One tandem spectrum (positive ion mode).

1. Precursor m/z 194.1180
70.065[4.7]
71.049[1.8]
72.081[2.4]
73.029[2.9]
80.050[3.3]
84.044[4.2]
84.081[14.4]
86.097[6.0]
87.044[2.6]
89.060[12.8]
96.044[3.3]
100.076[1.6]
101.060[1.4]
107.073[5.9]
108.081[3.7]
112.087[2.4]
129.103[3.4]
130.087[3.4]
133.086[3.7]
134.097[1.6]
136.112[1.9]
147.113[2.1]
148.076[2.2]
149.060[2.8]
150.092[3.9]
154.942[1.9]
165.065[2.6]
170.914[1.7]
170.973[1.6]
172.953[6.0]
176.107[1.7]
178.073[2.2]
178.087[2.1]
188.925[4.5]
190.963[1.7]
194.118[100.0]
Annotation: The ion is C11H16NO2+. (p = 0.92). Retention time: 17 s.
Fragment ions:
m/z 70.065 C4H8N+
m/z 71.049 C4H7O+
m/z 72.081 C4H10N+
m/z 73.029 C3H5O2+
m/z 80.050 C5H6N+
m/z 84.044 C4H6NO+
m/z 84.081 C5H10N+
m/z 86.097 C5H12N+
m/z 87.044 C4H7O2+
m/z 96.044 C5H6NO+
m/z 100.076 C5H10NO+
m/z 101.060 C5H9O2+
m/z 107.073 C7H9N+•
m/z 108.081 C7H10N+
m/z 130.087 C6H12NO2+
m/z 134.097 C9H12N+
m/z 136.112 C9H14N+
m/z 148.076 C9H10NO+
m/z 149.060 C9H9O2+
m/z 150.092 C9H12NO+
m/z 176.107 C11H14NO+
m/z 178.087 C10H12NO2+
m/z 194.118 precursor

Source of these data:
Source: Homo sapiens
MS platform: Q Exactive
Preparation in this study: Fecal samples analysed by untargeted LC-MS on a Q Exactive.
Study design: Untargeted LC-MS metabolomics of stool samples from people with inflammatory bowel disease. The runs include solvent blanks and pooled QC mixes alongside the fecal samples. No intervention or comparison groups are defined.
Clinical group: inflammatory bowel disease
Material: feces
Dataset: IBD Stool Samples Metabolomics
Repository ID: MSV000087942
